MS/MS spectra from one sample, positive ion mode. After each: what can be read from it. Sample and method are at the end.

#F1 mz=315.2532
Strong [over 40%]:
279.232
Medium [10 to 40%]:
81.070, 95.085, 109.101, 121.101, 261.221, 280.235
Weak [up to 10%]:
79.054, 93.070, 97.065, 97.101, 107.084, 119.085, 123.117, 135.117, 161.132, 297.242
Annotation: Assigned ions: 279.232 C18H31O2+, 95.085 C7H11+, 81.070 C6H9+. Composition C18H35O4+; not identified further. Confidence 1.00. Elutes at 9.6 min.

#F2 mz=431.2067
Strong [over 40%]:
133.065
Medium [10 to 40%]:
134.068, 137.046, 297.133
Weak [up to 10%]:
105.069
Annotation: Peaks explained: 297.133 C15H21O6+, 133.065 C9H9O+. Ion C24H31O7+, likely [M+H]+ of C24H30O7; structure open. Likely class: Benzene and substituted derivatives. Confidence 0.91. Elutes at 9.6 min.

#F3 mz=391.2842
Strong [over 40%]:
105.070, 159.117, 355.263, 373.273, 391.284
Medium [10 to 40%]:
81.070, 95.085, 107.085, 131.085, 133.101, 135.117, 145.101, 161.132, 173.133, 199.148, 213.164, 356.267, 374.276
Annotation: Fragments: 373.273 C24H37O3+, 355.263 C24H35O2+, 159.117 C12H15+. Ion C24H39O4+, likely [M+H]+ of C24H38O4; structure open. Likely class: Steroids and steroid derivatives. Confidence 0.81. Elutes at 9.6 min.
Ranked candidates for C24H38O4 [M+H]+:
  CC(CCC(=O)O)C1CCC2C3CC(=O)C4CC(O)CCC4(C)C3CCC12C (9%)
  3beta,7beta-Dihydroxychol-5-en-24-oic Acid, CC(CCC(=O)O)C1CCC2C3C(O)C=C4CC(O)CCC4(C)C3CCC12C (5%)
  other (86%)

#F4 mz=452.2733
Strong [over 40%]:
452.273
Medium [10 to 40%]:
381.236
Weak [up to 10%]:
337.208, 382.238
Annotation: Ion C21H39N3NaO6+, likely [M+Na]+ of C21H39N3O6; structure open. Confidence 0.96. Elutes at 9.7 min.

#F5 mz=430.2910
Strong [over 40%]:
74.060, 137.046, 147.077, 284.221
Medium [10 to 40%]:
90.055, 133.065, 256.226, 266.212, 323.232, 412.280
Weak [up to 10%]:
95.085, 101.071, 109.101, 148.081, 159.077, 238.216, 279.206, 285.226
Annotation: Fragments: 147.077 C5H11N2O3+, 74.060 C3H8NO+. Ion C21H40N3O6+, likely [M+H]+ of C21H39N3O6; structure open. Likely class: Carboxylic acids and derivatives. Confidence 0.98. Elutes at 9.8 min.
Ranked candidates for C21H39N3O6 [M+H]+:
  CCCCCCCCCCCC(=O)NC(C(=O)NCC(=O)NC(C)C(=O)O)C(C)O (in silico) (16%)
  other (84%)

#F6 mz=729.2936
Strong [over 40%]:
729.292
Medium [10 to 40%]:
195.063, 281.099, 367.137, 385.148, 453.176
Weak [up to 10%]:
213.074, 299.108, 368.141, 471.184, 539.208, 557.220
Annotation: Ion C32H50NaO17+, likely [M+Na]+ of C32H50O17; structure open. Likely class: Carboxylic acids and derivatives. Confidence 1.00. Elutes at 9.8 min.
Ranked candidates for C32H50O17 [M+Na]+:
  CC(O)CC(=O)OC(C)CC(=O)OC(C)CC(=O)OC(C)CC(=O)OC(C)CC(=O)OC(C)CC(=O)OC(C)CC(=O)OC(C)CC(=O)O (in silico) (23%)
  other (77%)

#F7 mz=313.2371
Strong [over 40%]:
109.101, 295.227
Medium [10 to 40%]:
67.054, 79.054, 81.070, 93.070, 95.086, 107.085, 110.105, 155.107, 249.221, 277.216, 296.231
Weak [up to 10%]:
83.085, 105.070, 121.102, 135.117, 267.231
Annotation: Fragment formulas: 295.227 C18H31O3+, 109.101 C8H13+, 95.086 C7H11+. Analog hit: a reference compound | O=C(O)CCCCCCCCCCC(=O)CCCCC(=O)O | [M+H]+ | delta -1.9793 | +CH2 -O. Formula C18H32O4, [M+H]+. The link is tentative. Elutes at 9.9 min.

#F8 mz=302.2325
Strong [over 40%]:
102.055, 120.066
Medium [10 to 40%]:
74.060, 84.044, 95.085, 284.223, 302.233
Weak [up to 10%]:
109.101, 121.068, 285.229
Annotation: Fragments: 120.066 C4H10NO3+, 102.055 C4H8NO2+. Ion C16H32NO4+, likely [M+H]+ of C16H31NO4; structure open. Likely class: Carboxylic acids and derivatives. Confidence 0.99. Elutes at 10.2 min.
Ranked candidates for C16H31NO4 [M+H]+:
  Thr-C12:0, CCCCCCCCCCCC(=O)NC(C(=O)O)C(C)O (21%)
  other (79%)

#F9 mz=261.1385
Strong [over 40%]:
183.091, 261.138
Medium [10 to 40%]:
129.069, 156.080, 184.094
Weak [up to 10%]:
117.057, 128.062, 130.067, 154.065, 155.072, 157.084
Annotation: Main product ions: 183.091 C12H11N2+, 156.080 C11H10N+, 129.069 C10H9+. Ion C18H17N2+, likely [M+H]+ of C18H16N2; structure open. Confidence 1.00. Elutes at 10.3 min.

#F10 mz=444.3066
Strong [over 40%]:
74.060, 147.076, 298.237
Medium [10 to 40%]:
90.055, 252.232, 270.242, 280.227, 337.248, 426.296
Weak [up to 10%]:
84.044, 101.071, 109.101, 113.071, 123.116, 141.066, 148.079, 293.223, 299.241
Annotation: Fragments: 147.076 C5H11N2O3+, 74.060 C3H8NO+. Ion C22H42N3O6+, likely [M+H]+ of C22H41N3O6; structure open. Likely class: Carboxylic acids and derivatives. Confidence 0.99. Elutes at 10.4 min.

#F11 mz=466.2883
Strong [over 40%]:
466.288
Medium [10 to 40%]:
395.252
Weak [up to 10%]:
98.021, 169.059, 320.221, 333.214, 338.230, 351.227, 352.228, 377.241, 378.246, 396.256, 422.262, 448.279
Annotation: Ion C22H41N3NaO6+, likely [M+Na]+ of C22H41N3O6; structure open. Confidence 0.93. Elutes at 10.4 min.

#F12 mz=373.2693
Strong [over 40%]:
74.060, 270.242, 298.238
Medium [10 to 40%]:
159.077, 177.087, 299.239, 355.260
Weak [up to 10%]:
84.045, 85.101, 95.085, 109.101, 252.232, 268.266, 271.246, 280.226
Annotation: Fragments: 355.260 C19H35N2O4+, 298.238 C17H32NO3+, 270.242 C16H32NO2+, 177.087 C6H13N2O4+, 159.077 C6H11N2O3+, 74.060 C3H8NO+. Ion C19H37N2O5+, likely [M+H]+ of C19H36N2O5; structure open. Likely class: Carboxylic acids and derivatives. Confidence 0.99. Elutes at 10.5 min.

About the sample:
Organism or sample type: Burkholderia cenocepacia
Acquired on: impact II
Genotype: hmgA mutant (pyomelanin-producing)
Medium: synthetic CF sputum medium (SCFM2)
Strain: K56-2
Method: positive mode, impact II
Study: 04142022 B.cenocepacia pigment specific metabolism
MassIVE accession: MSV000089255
